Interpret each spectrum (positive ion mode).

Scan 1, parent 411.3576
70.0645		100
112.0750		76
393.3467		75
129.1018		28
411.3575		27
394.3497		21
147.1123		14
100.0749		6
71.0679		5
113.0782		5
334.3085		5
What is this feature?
Ion C24H47N2O3+, likely [M+H]+ of C24H46N2O3; structure open. Retention time: 789 s.
Annotated peaks: 411.3575 C24H47N2O3+ precursor; 393.3467 C24H45N2O2+ loss of H2O; 334.3085 C22H40NO+ loss of C2H7NO2; 147.1123 C6H15N2O2+; 129.1018 C6H13N2O+; 112.0750 C6H10NO+; 100.0749 C5H10NO+; 70.0645 C4H8N+

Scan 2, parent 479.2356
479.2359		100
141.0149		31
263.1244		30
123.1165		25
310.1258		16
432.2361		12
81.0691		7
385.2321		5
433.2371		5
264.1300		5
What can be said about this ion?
Ion C22H36N2NaO8+, likely [M+Na]+ of C22H36N2O8; structure open. Class: Prenol lipids. Retention time: 810 s.
Annotated peaks: 479.2359 C22H36N2NaO8+ precursor; 123.1165 C9H15+; 81.0691 C6H9+

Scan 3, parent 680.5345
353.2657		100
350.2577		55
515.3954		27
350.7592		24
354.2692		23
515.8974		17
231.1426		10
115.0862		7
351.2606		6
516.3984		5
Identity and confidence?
Unassigned. Retention time: 883 s.

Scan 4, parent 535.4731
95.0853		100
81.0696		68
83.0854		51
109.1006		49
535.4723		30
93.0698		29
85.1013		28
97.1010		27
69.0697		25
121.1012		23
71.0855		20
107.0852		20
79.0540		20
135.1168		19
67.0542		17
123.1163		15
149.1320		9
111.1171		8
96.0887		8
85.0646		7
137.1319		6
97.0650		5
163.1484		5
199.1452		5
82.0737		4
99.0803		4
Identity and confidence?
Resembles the [M+H-H2O]+ spectrum of DG 34:1 (m/z 577.5190); the precursor differs by -C3H6. Ion formula C34H63O4+. The formula is firmer than the structure. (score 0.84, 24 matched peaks). Retention time: 1107 s.
Annotated peaks: 535.4723 C34H63O4+ precursor; 163.1484 C12H19+; 149.1320 C11H17+; 137.1319 C10H17+; 135.1168 C10H15+; 123.1163 C9H15+; 121.1012 C9H13+; 111.1171 C8H15+; 109.1006 C8H13+; 107.0852 C8H11+; 99.0803 C6H11O+; 97.1010 C7H13+; 95.0853 C7H11+; 93.0698 C7H9+; 85.1013 C6H13+; 85.0646 C5H9O+; 83.0854 C6H11+; 81.0696 C6H9+; 79.0540 C6H7+; 71.0855 C5H11+; 69.0697 C5H9+; 67.0542 C5H7+

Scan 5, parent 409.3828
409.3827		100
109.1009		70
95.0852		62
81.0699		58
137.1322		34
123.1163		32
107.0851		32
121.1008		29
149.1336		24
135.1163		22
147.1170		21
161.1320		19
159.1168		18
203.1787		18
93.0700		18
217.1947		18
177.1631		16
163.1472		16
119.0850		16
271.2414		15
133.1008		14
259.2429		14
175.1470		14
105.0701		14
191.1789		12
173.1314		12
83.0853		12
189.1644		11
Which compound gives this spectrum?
Ion formula C30H49+; adduct and structure open. Retention time: 1156 s.
Annotated peaks: 409.3827 C30H49+ precursor; 271.2414 C20H31+; 259.2429 C19H31+; 217.1947 C16H25+; 203.1787 C15H23+; 191.1789 C14H23+; 189.1644 C14H21+; 177.1631 C13H21+; 175.1470 C13H19+; 173.1314 C13H17+; 163.1472 C12H19+; 161.1320 C12H17+; 159.1168 C12H15+; 147.1170 C11H15+; 137.1322 C10H17+; 135.1163 C10H15+; 133.1008 C10H13+; 123.1163 C9H15+; 121.1008 C9H13+; 119.0850 C9H11+; 109.1009 C8H13+; 107.0851 C8H11+; 105.0701 C8H9+; 95.0852 C7H11+; 93.0700 C7H9+; 83.0853 C6H11+; 81.0699 C6H9+

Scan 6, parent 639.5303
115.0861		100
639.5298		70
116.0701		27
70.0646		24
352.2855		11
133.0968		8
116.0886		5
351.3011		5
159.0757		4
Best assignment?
Ion C37H71N2O6+, likely [M+H]+ of C37H70N2O6; structure open. Class: Carboxylic acids and derivatives. Retention time: 1258 s.
Annotated peaks: 639.5298 C37H71N2O6+ precursor; 352.2855 C21H38NO3+; 159.0757 C6H11N2O3+; 133.0968 C5H13N2O2+; 116.0701 C5H10NO2+; 115.0861 C5H11N2O+; 70.0646 C4H8N+

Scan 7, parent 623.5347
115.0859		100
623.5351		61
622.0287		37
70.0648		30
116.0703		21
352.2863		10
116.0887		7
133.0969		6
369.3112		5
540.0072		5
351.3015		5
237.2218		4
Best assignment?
Ion C37H71N2O5+, likely [M+H]+ of C37H70N2O5; structure open. Class: Carboxylic acids and derivatives. Retention time: 1274 s.
Annotated peaks: 623.5351 C37H71N2O5+ precursor; 369.3112 C21H41N2O3+; 351.3015 C21H39N2O2+; 237.2218 C16H29O+; 133.0969 C5H13N2O2+; 116.0703 C5H10NO2+; 115.0859 C5H11N2O+; 70.0648 C4H8N+
Structure candidates for C37H70N2O5 [M+H]+, most likely first: CCCCCCC=CCCCCCCCC(=O)OC(CCCCCCCCCCCCC)CC(=O)NC(CCCN)C(=O)O (in silico) (0.12); CCCCCCC=CCCCCCCCC(=O)OC(CCCCCCCC)CCCCCCC(=O)NC(CCCN)C(=O)O (0.10); CCCCCCC=CCCCCCCCC(=O)OC(CCCCCCC)CCCCCCCC(=O)NC(CCCN)C(=O)O (in silico) (0.03); none of these (0.75)

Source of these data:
Sample origin: Burkholderia cenocepacia
Acquired on: impact II
Preparation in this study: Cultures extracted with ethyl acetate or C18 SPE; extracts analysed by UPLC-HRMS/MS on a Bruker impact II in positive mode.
Genotype: wild type
Strain: J2315
Medium: M9 minimal medium
Extract: ethyl acetate
Method: positive mode, impact II
Title: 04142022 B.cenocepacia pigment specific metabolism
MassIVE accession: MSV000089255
